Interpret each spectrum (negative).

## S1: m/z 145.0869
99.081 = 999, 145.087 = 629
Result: Composition C7H13O3-; not identified further. CE 27.5.

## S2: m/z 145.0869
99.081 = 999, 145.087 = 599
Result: Composition C7H13O3-; not identified further. CE 27.5.

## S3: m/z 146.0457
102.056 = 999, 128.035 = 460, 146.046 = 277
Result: Level 2: glutamic acid | C5H9NO4 | [M-H]- | NC(CCC(=O)O)C(=O)O Stereochemistry is not determined. CE 27.5.

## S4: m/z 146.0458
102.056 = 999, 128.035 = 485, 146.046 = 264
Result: Fragment formulas: 128.035 C5H6NO3-, 102.056 C4H8NO2-. glutamic acid, NC(CCC(=O)O)C(=O)O; C5H9NO4, [M-H]-. No standard was run. Likely class: Carboxylic acids and derivatives. CE 27.5.
Possible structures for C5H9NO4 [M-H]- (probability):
  glutamic acid, NC(CCC(=O)O)C(=O)O: 0.96
  not listed: 0.04

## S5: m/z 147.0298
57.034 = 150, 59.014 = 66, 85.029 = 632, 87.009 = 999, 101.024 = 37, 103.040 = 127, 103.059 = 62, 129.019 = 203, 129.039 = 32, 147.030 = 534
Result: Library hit: Citramalic acid; C5H8O5; [M-H]-; CC(O)(CC(=O)O)C(=O)O. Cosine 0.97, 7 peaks. CE 27.5.

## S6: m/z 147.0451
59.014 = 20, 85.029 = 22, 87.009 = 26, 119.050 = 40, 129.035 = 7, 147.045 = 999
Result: Peaks explained: 129.035 C9H5O-, 119.050 C8H7O-, 59.014 C2H3O2-. Composition C9H7O2-; not identified further. CE 27.5.

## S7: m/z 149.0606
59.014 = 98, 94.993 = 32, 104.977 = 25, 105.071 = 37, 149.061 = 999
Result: Composition C9H9O2-; not identified further. CE 27.5.

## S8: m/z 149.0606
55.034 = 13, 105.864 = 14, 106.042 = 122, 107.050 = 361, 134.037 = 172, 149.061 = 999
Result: Composition C9H9O2-; not identified further. CE 27.5.

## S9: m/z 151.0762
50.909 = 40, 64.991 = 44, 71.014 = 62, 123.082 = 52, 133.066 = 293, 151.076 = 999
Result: Composition C9H11O2-; not identified further. CE 27.5.

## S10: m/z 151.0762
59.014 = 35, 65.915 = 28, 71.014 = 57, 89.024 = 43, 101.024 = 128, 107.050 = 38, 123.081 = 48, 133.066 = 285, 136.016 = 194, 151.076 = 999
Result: Composition C9H11O2-; not identified further. CE 27.5.

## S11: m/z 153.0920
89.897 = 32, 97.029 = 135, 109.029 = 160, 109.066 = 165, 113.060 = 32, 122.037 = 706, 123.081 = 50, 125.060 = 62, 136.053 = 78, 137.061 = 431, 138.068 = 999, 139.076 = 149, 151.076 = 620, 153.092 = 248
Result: Composition C9H13O2-; not identified further. CE 27.5.

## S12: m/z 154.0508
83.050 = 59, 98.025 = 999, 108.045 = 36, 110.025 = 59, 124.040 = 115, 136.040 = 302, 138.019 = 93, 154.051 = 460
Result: Fragment formulas: 138.019 C6H4NO3-, 136.040 C7H6NO2-, 124.040 C6H6NO2-, 98.025 C4H4NO2-. Ion C7H8NO3-, likely [M-H]- of C7H9NO3; structure open. CE 27.5.
Possible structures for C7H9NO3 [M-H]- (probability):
  3-(2-methyloxiran-2-yl)pyrrolidine-2,5-dione, CC1(C2CC(=O)NC2=O)CO1: 0.10
  3-(oxiran-2-ylmethyl)pyrrolidine-2,5-dione, O=C1CC(CC2CO2)C(=O)N1: 0.09
  CC(C)(O)C1=CC(=O)NC1=O (in silico): 0.04
  2-(2,5-dihydroxypyrrol-1-yl)propanal, CC(C=O)n1c(O)ccc1O: 0.03
  not listed: 0.74

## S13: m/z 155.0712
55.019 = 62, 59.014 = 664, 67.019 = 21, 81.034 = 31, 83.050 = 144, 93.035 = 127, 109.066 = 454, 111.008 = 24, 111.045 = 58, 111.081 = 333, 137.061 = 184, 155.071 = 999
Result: Fragment formulas: 111.081 C7H11O-, 109.066 C7H9O-, 59.014 C2H3O2-. Best ion formula, uncertain: C8H11O3-. CE 27.5.

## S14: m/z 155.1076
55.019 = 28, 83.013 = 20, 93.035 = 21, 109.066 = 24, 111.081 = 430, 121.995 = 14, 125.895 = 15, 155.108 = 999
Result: Ion C9H15O2-, likely [M-H]- of C9H16O2; structure open. CE 27.5.
Possible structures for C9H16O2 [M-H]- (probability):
  3-hydroxynon-3-en-2-one, CCCCCC=C(O)C(C)=O: 0.21
  not listed: 0.79

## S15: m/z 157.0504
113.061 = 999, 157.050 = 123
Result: Ion C7H9O4-, likely [M-H]- of C7H10O4; structure open. CE 27.5.
Possible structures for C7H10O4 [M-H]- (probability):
  4-oxo-3-propan-2-yloxetane-2-carboxylic acid, CC(C)C1C(=O)OC1C(=O)O: 0.09
  2-ethylpent-2-enedioic acid, CCC(=CCC(=O)O)C(=O)O: 0.06
  not listed: 0.85

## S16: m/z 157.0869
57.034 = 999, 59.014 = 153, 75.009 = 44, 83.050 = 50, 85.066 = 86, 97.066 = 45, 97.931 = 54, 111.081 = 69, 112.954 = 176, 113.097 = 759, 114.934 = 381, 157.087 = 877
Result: Assigned ions: 113.097 C7H13O-, 59.014 C2H3O2-, 57.034 C3H5O-. Composition C8H13O3-; not identified further. CE 27.5.

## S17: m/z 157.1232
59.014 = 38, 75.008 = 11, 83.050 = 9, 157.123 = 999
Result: Ion C9H17O2-, likely [M-H]- of C9H18O2; structure open. CE 27.5.
Possible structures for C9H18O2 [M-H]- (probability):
  Heptyl acetate, CCCCCCCOC(C)=O: 0.14
  not listed: 0.86

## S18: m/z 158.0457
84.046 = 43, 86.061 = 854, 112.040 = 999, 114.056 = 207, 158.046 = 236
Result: Composition C6H8NO4-; not identified further. CE 27.5.

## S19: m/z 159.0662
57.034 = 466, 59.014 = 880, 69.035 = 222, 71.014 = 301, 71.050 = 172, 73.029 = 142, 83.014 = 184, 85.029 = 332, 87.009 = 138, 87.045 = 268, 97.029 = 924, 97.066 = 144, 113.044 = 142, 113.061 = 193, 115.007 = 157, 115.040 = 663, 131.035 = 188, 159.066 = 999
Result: Composition C7H11O4-; not identified further. CE 27.5.

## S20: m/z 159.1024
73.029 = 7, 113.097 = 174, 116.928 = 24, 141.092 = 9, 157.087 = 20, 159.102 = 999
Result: Main product ions: 141.092 C8H13O2-, 113.097 C7H13O-. Composition C8H15O3-; not identified further. CE 27.5.

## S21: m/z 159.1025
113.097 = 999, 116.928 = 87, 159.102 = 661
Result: Composition C8H15O3-; not identified further. CE 27.5.

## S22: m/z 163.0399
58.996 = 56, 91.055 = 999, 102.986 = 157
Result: Composition C9H7O3-; not identified further. CE 27.5.

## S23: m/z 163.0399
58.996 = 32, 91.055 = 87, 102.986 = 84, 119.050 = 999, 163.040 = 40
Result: Composition C9H7O3-; not identified further. CE 27.5.

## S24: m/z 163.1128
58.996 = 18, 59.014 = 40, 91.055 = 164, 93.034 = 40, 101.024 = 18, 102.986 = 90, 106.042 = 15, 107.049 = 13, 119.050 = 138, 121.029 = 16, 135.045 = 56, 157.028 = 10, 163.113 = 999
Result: Ion C11H15O-, likely [M-H]- of C11H16O; structure open. CE 27.5.

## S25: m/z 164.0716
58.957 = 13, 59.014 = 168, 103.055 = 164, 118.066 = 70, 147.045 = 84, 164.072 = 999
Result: Composition C9H10NO2-; not identified further. CE 27.5.

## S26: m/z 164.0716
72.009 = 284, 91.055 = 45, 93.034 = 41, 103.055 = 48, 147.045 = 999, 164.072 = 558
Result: Composition C9H10NO2-; not identified further. CE 27.5.

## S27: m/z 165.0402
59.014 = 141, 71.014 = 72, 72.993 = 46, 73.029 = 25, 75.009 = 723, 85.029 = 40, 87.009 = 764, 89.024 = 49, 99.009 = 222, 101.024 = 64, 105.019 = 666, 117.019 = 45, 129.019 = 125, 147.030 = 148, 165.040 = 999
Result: Composition C5H9O6-; not identified further. CE 27.5.

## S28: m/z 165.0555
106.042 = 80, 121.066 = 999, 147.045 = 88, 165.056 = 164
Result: Assigned ions: 147.045 C9H7O2-, 121.066 C8H9O-. Composition C9H9O3-; not identified further. CE 27.5.

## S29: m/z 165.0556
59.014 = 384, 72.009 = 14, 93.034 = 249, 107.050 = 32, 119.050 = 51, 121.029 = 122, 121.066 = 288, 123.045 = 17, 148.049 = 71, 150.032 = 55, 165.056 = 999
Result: Fragments: 121.066 C8H9O-, 59.014 C2H3O2-. Composition C9H9O3-; not identified further. CE 27.5.

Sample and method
Source given for the study: Selaginella moellendorffii
Acquired on: Q Exactive
Dataset: Reference metabolome of Selaginella moellendorffii, several tissues, redundant spectra removed
